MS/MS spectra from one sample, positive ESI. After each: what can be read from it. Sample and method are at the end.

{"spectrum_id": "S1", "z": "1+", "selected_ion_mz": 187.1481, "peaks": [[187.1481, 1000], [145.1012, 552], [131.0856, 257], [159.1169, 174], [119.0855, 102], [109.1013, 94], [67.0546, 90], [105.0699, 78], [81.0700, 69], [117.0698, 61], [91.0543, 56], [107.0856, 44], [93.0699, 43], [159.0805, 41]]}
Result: Ion formula C14H19+; adduct and structure open. Estimated probability 1.00. Observed at 313 s.
Peak formulas, by exact mass: 67.0546 = C5H7+ loss of C9H12; 81.0700 = C6H9+ loss of C8H10; 91.0543 = C7H7+ loss of C7H12; 93.0699 = C7H9+ loss of C7H10; 105.0699 = C8H9+ loss of C6H10; 107.0856 = C8H11+ loss of C6H8; 109.1013 = C8H13+ loss of C6H6; 117.0698 = C9H9+ loss of C5H10; 119.0855 = C9H11+ loss of C5H8; 187.1481 = C14H19+ precursor

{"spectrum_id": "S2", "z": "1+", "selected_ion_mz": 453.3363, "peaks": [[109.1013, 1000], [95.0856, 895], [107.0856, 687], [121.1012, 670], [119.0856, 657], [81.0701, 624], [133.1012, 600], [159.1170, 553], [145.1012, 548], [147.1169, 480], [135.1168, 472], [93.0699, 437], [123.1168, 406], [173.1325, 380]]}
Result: Ion formula C30H45O3+; adduct and structure open. Class: Prenol lipids. Estimated probability 1.00. Observed at 314 s.
Peak formulas, by exact mass: 81.0701 = C6H9+; 93.0699 = C7H9+; 95.0856 = C7H11+; 107.0856 = C8H11+; 109.1013 = C8H13+; 119.0856 = C9H11+; 173.1325 = C13H17+

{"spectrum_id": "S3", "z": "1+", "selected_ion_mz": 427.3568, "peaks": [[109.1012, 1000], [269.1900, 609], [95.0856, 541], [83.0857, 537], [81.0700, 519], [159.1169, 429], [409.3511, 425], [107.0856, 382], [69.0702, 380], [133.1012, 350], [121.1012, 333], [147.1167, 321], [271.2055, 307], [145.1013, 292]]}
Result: Ion formula C29H47O2+; adduct and structure open. Estimated probability 0.99. Observed at 314 s.
Peak formulas, by exact mass: 69.0702 = C5H9+; 81.0700 = C6H9+; 83.0857 = C6H11+; 95.0856 = C7H11+; 107.0856 = C8H11+; 109.1012 = C8H13+; 269.1900 = C19H25O+ loss of C10H22O; 271.2055 = C19H27O+ loss of C10H20O

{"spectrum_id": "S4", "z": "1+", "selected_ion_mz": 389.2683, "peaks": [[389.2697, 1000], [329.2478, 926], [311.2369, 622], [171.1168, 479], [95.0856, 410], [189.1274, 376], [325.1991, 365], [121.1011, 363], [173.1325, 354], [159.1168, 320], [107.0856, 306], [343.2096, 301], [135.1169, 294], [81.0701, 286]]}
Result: Ion formula C24H37O4+; adduct and structure open. Class: Steroids and steroid derivatives. Estimated probability 0.99. Observed at 318 s.
Chance of each structure: 7% CC(=O)OCC(C)C1CCC2C3CCC45OC4C(=O)CCC5(C)C3CCC12C as [M+H]+; 5% CC(=O)OC1CCC2(C)C3CCC4(C)C(CC(C)C4C(C)=O)C3CC3OC32C1 as [M+H]+; 5% CC(=O)OC1CCC2(C)C3CC(=O)C4(C)C(C(C)=O)CCC4C3CCC2(C)C1 as [M+H]+; 3% CC(=O)OCC(=O)C1(O)C(C)CC2C3CCC4CC(O)CCC4(C)C3CCC21C as [M+H-H2O]+; 80% something else
Peak formulas, by exact mass: 81.0701 = C6H9+; 95.0856 = C7H11+; 107.0856 = C8H11+; 171.1168 = C13H15+; 173.1325 = C13H17+; 189.1274 = C13H17O+; 311.2369 = C22H31O+ loss of C2H6O3; 329.2478 = C22H33O2+ loss of C2H4O2; 389.2697 = C24H37O4+ precursor

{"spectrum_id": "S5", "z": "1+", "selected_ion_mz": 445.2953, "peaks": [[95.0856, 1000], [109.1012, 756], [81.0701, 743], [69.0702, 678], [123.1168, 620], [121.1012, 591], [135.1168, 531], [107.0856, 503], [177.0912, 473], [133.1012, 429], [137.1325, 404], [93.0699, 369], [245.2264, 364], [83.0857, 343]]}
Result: Ion formula C27H41O5+; adduct and structure open. Estimated probability 0.93. Observed at 319 s.
Peak formulas, by exact mass: 69.0702 = C5H9+; 81.0701 = C6H9+; 83.0857 = C6H11+; 93.0699 = C7H9+; 95.0856 = C7H11+; 107.0856 = C8H11+; 109.1012 = C8H13+; 137.1325 = C10H17+; 177.0912 = C11H13O2+; 245.2264 = C18H29+

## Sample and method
Source given for the study: environmental samples
Acquired on: Q Exactive
Study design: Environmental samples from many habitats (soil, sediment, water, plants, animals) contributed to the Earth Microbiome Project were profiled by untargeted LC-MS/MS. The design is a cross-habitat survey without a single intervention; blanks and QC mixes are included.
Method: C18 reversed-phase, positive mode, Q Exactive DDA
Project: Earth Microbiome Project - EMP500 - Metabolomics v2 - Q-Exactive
